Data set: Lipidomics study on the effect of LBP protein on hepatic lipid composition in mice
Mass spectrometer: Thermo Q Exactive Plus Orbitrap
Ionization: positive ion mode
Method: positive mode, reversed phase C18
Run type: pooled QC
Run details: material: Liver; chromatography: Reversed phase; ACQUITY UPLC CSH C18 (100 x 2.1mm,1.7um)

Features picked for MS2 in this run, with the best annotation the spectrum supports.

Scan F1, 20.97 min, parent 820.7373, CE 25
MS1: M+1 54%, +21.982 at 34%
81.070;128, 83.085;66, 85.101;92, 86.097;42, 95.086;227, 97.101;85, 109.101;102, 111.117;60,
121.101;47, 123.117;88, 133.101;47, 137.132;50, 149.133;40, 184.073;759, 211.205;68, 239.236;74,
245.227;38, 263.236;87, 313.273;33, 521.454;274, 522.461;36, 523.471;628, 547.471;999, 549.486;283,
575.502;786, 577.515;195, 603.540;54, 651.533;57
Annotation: [M+NH4]+ of TG 48:2, C51H94O6 (rule-based lipid annotation).
Peak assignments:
  575.502 C37H67O4+
  547.471 C35H63O4+
  211.205 C14H27O+
  137.132 C10H17+
  133.101 C10H13+
  123.117 C9H15+
  121.101 C9H13+
  111.117 C8H15+
  109.101 C8H13+
  97.101 C7H13+
  95.086 C7H11+
  85.101 C6H13+
  83.085 C6H11+
  81.070 C6H9+

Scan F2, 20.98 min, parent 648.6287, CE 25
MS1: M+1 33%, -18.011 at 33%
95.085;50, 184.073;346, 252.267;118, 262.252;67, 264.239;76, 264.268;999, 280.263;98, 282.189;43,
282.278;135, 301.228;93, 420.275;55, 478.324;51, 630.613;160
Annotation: Cer 18:1;O2/24:1, C42H81NO3, [M+H]+; ceramide by its class-specific fragments.
Peak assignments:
  95.085 C7H11+

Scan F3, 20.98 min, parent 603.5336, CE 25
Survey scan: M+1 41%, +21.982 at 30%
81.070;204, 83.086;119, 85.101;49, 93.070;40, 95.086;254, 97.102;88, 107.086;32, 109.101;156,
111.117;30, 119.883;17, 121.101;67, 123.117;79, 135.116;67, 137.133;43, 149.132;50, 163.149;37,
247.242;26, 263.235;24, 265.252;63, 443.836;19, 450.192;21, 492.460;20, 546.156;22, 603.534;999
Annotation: Composition C39H71O4+; not identified further. Likely class: Glycerolipids. Confidence 1.00.
Peak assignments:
  603.534 C39H71O4+ (precursor)
  265.252 C18H33O+
  247.242 C18H31+
  163.149 C12H19+
  149.132 C11H17+
  137.133 C10H17+
  135.116 C10H15+
  123.117 C9H15+
  121.101 C9H13+
  111.117 C8H15+
  109.101 C8H13+
  107.086 C8H11+
  97.102 C7H13+
  95.086 C7H11+
  93.070 C7H9+
  85.101 C6H13+
  83.086 C6H11+
  81.070 C6H9+

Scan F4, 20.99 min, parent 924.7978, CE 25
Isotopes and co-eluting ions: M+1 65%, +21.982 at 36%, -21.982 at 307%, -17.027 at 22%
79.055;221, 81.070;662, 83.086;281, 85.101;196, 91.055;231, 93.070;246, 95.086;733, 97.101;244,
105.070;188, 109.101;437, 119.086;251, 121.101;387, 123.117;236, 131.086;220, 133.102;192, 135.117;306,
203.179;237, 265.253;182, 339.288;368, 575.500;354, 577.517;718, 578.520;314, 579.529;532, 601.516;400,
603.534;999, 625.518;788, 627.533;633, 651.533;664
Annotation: Lipid: TG 56:6 (C59H102O6, [M+NH4]+).
Peak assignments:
  651.533 C43H71O4+
  627.533 C41H71O4+
  625.518 C41H69O4+
  603.534 C39H71O4+
  265.253 C18H33O+
  135.117 C10H15+
  133.102 C10H13+
  131.086 C10H11+
  123.117 C9H15+
  121.101 C9H13+
  119.086 C9H11+
  109.101 C8H13+
  105.070 C8H9+
  97.101 C7H13+
  95.086 C7H11+
  93.070 C7H9+
  91.055 C7H7+
  85.101 C6H13+
  83.086 C6H11+
  81.070 C6H9+
  79.055 C6H7+

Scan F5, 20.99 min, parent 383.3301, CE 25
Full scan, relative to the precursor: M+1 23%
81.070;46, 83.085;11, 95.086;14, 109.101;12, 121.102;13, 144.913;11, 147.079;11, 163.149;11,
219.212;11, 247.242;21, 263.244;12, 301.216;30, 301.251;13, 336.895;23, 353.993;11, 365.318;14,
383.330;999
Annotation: Composition C27H43O+; not identified further. Likely class: Steroids and steroid derivatives. Confidence 1.00.
Peak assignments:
  383.330 C27H43O+ (precursor)
  247.242 C18H31+ (loss of C9H12O)
  219.212 C16H27+ (loss of C11H16O)
  163.149 C12H19+
  121.102 C9H13+
  109.101 C8H13+
  95.086 C7H11+
  83.085 C6H11+
  81.070 C6H9+
Possible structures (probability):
  3,5-cholestadien-7-one, CC(C)CCCC(C)C1CCC2C3C(=O)C=C4C=CCCC4(C)C3CCC12C as [M+H]+: 28%
  7-Oxocholesterol, CC(C)CCCC(C)C1CCC2C3C(=O)C=C4CC(O)CCC4(C)C3CCC12C as [M+H-H2O]+: 13%
  CC(C)CCCC(C)C1CCC2C3C(C=O)=C4C=CCCC4(C)C3CCC12C as [M+H]+: 7%
  CC1=C(C#CC2=CCCC3(C)C2CCC3C(C)CCCC(C)C)CC(O)CC1 as [M+H]+: 5%
  CC(C)CCCC(C)C1CCC2C3CC(=O)C4=CC=CCC4(C)C3CCC12C as [M+H]+: 3%
  something else: 44%

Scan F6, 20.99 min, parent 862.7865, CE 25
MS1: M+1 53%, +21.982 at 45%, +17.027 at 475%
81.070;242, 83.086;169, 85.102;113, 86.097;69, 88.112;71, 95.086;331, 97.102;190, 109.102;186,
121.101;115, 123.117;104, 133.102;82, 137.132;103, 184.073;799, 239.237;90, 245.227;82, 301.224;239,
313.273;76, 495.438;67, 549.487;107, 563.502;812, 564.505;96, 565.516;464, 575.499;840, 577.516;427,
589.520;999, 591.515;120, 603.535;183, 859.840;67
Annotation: [M+NH4]+ of TG 51:2, C54H100O6 (rule-based lipid annotation).
Peak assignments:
  603.535 C39H71O4+
  589.520 C38H69O4+
  563.502 C36H67O4+
  549.487 C35H65O4+
  313.273 C19H37O3+
  245.227 C18H29+
  239.237 C16H31O+
  133.102 C10H13+
  123.117 C9H15+
  121.101 C9H13+
  109.102 C8H13+
  97.102 C7H13+
  95.086 C7H11+
  88.112 C5H14N+
  85.102 C6H13+
  83.086 C6H11+
  81.070 C6H9+

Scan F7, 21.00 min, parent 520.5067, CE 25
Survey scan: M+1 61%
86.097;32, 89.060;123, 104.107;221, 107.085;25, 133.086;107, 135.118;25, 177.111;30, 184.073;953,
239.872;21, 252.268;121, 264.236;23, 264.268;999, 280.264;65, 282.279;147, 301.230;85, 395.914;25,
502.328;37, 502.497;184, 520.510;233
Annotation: Fragments are those of a ceramide. Mass fits Cer 18:1;O2/16:0, C34H67NO3, as [M+H-H2O]+.
Peak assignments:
  520.510 C34H66NO2+ (precursor)
  502.497 C34H64NO+ (loss of H2O)
  282.279 C18H36NO+
  280.264 C18H34NO+
  252.268 C17H34N+

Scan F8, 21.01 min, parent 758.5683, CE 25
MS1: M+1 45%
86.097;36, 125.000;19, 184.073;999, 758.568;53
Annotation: Lipid PC 34:2 (C42H80NO8P, [M+H]+); chains and positions are not fixed. Confidence 0.99.
Peak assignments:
  758.568 C42H81NO8P+ (precursor)
  184.073 C5H15NO4P+

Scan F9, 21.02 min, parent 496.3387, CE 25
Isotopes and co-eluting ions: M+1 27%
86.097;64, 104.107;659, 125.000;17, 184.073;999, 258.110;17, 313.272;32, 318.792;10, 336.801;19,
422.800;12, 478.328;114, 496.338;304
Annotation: Lipid: LPC 16:0 (C24H50NO7P, [M+H]+).
Peak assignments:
  496.338 C24H51NO7P+ (precursor)
  478.328 C24H49NO6P+ (loss of H2O)
  184.073 C5H15NO4P+
  104.107 C5H14NO+
  86.097 C5H12N+

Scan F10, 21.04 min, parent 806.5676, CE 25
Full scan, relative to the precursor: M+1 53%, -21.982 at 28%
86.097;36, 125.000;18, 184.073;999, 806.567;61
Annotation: Lipid PC 38:6 (C46H80NO8P, [M+H]+); chains and positions are not fixed. Confidence 0.96.
Peak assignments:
  806.567 C46H81NO8P+ (precursor)
  184.073 C5H15NO4P+

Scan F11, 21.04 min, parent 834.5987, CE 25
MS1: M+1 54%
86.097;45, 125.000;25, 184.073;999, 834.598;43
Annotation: Likely formula C48H84NO8P ([M+H]+, ion C48H85NO8P+). Likely class: Glycerophospholipids. Confidence 1.00.
Peak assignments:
  834.598 C48H85NO8P+ (precursor)
  184.073 C5H15NO4P+
  86.097 C5H12N+

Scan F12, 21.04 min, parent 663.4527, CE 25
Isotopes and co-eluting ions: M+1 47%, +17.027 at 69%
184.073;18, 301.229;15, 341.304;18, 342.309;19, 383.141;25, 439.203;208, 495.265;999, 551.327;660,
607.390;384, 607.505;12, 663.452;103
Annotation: Neutral formula C42H63O4P ([M+H]+); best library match Tris(2,4-di-tert-butylphenyl)phosphate, SMILES CC(C)(C)c1ccc(OP(=O)(Oc2ccc(C(C)(C)C)cc2C(C)(C)C)Oc2ccc(C(C)(C)C)cc2C(C)(C)C)c(C(C)(C)C)c1. Compound class: Organic acids and derivatives / Organic phosphoric acids and derivatives.
Peak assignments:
  663.452 C42H64O4P+ (precursor)
  607.390 C38H56O4P+ (loss of C4H8)
  551.327 C34H48O4P+ (loss of C8H16)
  495.265 C30H40O4P+ (loss of C12H24)
  439.203 C26H32O4P+
  383.141 C22H24O4P+

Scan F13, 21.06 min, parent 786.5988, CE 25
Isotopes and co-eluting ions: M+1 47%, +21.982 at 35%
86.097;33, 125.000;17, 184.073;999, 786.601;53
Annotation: Composition C44H85NO8P+; not identified further. Likely class: Glycerophospholipids. Confidence 1.00.
Peak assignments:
  786.601 C44H85NO8P+ (precursor)
  184.073 C5H15NO4P+

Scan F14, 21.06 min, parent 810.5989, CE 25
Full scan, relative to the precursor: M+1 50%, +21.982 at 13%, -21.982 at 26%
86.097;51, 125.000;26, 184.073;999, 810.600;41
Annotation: Likely formula C46H84NO8P ([M+H]+, ion C46H85NO8P+). Likely class: Glycerophospholipids. Confidence 1.00.
Peak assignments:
  810.600 C46H85NO8P+ (precursor)
  184.073 C5H15NO4P+
  86.097 C5H12N+

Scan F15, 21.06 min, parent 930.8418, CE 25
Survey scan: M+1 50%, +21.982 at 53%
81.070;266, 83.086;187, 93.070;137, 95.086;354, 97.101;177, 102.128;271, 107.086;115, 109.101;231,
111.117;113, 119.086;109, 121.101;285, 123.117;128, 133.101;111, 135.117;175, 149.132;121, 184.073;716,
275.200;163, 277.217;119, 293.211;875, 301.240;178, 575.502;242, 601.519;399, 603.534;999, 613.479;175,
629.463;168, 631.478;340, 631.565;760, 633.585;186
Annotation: Formula only (level 4): ion C59H112NO6+; adduct uncertain.
Peak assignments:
  633.585 C41H77O4+
  631.565 C41H75O4+
  603.534 C39H71O4+
  601.519 C39H69O4+
  301.240 C20H31NO+•
  293.211 C18H29O3+
  277.217 C18H29O2+
  275.200 C18H27O2+
  184.073 C9H12O4+•
  149.132 C11H17+
  135.117 C10H15+
  133.101 C10H13+
  123.117 C9H15+
  121.101 C9H13+
  119.086 C9H11+
  111.117 C8H15+
  109.101 C8H13+
  107.086 C8H11+
  102.128 C6H16N+
  97.101 C7H13+
  95.086 C7H11+
  93.070 C7H9+
  83.086 C6H11+
  81.070 C6H9+

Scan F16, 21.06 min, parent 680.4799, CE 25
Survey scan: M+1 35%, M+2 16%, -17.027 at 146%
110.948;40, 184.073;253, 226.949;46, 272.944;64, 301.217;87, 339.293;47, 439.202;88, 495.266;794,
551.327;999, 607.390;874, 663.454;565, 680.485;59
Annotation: Composition C42H67NO4P+; not identified further. Likely class: Organic phosphoric acids and derivatives. Confidence 0.91.
Peak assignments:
  680.485 C42H67NO4P+ (precursor)
  663.454 C42H64O4P+ (loss of NH3)
  607.390 C38H56O4P+ (loss of C4H11N)
  551.327 C34H48O4P+ (loss of C8H19N)
  495.266 C30H40O4P+ (loss of C12H27N)
  184.073 C5H15NO4P+

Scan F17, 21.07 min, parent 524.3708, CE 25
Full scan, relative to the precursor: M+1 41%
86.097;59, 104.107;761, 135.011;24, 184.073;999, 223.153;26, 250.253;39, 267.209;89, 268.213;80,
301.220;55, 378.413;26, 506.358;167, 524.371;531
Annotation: Level 3: LPC 18:0 | C26H54NO7P | [M+H]+. Branching and the place of the chain on the backbone are not determined.
Peak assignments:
  524.371 C26H55NO7P+ (precursor)
  267.209 C13H32O3P+
  184.073 C5H15NO4P+
  104.107 C5H14NO+
  86.097 C5H12N+

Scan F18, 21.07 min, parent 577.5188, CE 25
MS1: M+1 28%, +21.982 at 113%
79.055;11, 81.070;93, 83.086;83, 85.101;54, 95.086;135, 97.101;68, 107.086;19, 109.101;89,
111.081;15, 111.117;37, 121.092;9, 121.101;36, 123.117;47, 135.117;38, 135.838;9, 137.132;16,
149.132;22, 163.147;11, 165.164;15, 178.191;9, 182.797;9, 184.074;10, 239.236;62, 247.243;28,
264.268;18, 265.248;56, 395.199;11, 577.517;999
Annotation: Composition C37H69O4+; not identified further. Likely class: Glycerolipids. Confidence 1.00.
Peak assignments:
  577.517 C37H69O4+ (precursor)
  247.243 C18H31+
  239.236 C16H31O+
  165.164 C12H21+
  149.132 C11H17+
  137.132 C10H17+
  135.117 C10H15+
  123.117 C9H15+
  121.101 C9H13+
  111.117 C8H15+
  111.081 C7H11O+
  109.101 C8H13+
  107.086 C8H11+
  97.101 C7H13+
  95.086 C7H11+
  85.101 C6H13+
  83.086 C6H11+
  81.070 C6H9+
  79.055 C6H7+

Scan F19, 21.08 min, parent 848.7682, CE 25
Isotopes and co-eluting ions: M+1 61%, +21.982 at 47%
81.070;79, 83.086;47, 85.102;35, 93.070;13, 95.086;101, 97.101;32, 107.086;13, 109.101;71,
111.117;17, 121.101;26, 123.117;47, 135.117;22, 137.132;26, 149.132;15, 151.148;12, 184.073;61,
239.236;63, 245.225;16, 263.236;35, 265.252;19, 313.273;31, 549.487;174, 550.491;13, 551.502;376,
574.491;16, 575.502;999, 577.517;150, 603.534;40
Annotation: Level 3: TG 50:2 | C53H98O6 | [M+NH4]+. Sum composition; the individual chains are not resolved.
Peak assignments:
  603.534 C39H71O4+
  575.502 C37H67O4+
  551.502 C35H67O4+
  549.487 C35H65O4+
  123.117 C9H15+
  109.101 C8H13+
  95.086 C7H11+
  83.086 C6H11+
  81.070 C6H9+

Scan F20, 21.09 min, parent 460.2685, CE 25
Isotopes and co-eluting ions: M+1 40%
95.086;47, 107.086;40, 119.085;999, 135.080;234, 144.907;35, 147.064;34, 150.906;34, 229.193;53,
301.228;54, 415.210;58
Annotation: Unknown.
